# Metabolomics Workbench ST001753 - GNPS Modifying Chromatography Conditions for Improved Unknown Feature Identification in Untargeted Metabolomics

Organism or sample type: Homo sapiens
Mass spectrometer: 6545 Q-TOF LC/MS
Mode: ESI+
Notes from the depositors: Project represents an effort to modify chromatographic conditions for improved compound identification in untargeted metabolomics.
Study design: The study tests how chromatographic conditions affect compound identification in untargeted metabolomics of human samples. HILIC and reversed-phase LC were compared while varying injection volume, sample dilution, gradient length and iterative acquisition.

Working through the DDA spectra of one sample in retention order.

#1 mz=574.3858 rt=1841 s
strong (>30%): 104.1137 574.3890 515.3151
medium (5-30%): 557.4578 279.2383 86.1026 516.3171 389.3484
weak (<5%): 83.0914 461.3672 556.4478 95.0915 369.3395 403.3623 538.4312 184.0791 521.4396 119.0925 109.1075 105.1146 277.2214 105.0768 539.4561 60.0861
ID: Unassigned.

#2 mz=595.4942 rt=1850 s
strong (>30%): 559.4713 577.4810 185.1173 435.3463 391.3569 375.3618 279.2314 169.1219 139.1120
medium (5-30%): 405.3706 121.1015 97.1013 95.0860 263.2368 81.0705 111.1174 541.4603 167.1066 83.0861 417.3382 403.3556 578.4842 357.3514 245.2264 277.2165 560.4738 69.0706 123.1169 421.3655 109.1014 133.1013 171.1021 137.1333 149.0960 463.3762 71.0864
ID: Tentative composition C36H67O6+.
Peak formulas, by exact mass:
69.0706 C5H9+
71.0864 C5H11+
81.0705 C6H9+
83.0861 C6H11+
95.0860 C7H11+
97.1013 C7H13+
109.1014 C8H13+
111.1174 C8H15+
121.1015 C9H13+
123.1169 C9H15+
133.1013 C10H13+
139.1120 C9H15O+
149.0960 C10H13O+
167.1066 C10H15O2+
169.1219 C10H17O2+
171.1021 C9H15O3+
185.1173 C10H17O3+
245.2264 C18H29+
263.2368 C18H31O+
277.2165 C18H29O2+
279.2314 C18H31O2+
357.3514 C26H45+
375.3618 C26H47O+
391.3569 C26H47O2+
403.3556 C27H47O2+
405.3706 C27H49O2+
421.3655 C27H49O3+
435.3463 C27H47O4+
463.3762 C29H51O4+
541.4603 C36H61O3+
559.4713 C36H63O4+
577.4810 C36H65O5+

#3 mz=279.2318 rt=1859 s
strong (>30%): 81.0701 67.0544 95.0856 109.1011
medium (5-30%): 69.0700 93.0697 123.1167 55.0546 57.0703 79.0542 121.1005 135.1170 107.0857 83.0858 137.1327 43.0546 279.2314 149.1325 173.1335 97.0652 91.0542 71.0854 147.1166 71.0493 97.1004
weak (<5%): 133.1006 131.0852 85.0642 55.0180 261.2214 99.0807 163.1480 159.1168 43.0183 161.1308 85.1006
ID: Composition C18H31O2+; not identified further.
Peak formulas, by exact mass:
43.0546 C3H7+
55.0180 C3H3O+
55.0546 C4H7+
57.0703 C4H9+
67.0544 C5H7+
69.0700 C5H9+
71.0493 C4H7O+
71.0854 C5H11+
79.0542 C6H7+
81.0701 C6H9+
83.0858 C6H11+
85.0642 C5H9O+
91.0542 C7H7+
93.0697 C7H9+
95.0856 C7H11+
97.0652 C6H9O+
97.1004 C7H13+
107.0857 C8H11+
109.1011 C8H13+
121.1005 C9H13+
123.1167 C9H15+
131.0852 C10H11+
133.1006 C10H13+
135.1170 C10H15+
137.1327 C10H17+
147.1166 C11H15+
149.1325 C11H17+
261.2214 C18H29O+
279.2314 C18H31O2+ (precursor)

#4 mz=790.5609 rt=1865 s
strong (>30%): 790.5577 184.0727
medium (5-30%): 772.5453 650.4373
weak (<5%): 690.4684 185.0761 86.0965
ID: Ion C42H81NO10P+, likely [M+H]+ of C42H80NO10P; structure open.
Peak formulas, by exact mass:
184.0727 C5H15NO4P+
650.4373 C33H65NO9P+
690.4684 C36H69NO9P+
772.5453 C42H79NO9P+
790.5577 C42H81NO10P+ (precursor)

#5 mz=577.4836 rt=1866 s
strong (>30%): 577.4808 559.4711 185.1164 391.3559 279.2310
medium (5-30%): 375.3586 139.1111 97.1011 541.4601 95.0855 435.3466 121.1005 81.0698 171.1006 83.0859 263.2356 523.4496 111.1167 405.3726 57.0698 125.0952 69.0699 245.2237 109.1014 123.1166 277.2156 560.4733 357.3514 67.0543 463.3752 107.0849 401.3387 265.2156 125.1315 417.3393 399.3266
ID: Tentative composition C36H65O5+.
Peak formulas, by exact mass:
57.0698 C4H9+
67.0543 C5H7+
69.0699 C5H9+
81.0698 C6H9+
83.0859 C6H11+
95.0855 C7H11+
97.1011 C7H13+
107.0849 C8H11+
109.1014 C8H13+
111.1167 C8H15+
121.1005 C9H13+
123.1166 C9H15+
125.0952 C8H13O+
125.1315 C9H17+
139.1111 C9H15O+
171.1006 C9H15O3+
185.1164 C10H17O3+
263.2356 C18H31O+
265.2156 C17H29O2+
277.2156 C18H29O2+
279.2310 C18H31O2+
357.3514 C26H45+
391.3559 C26H47O2+
401.3387 C27H45O2+
405.3726 C27H49O2+
435.3466 C27H47O4+
463.3752 C29H51O4+
523.4496 C36H59O2+
541.4601 C36H61O3+
559.4711 C36H63O4+
577.4808 C36H65O5+ (precursor)
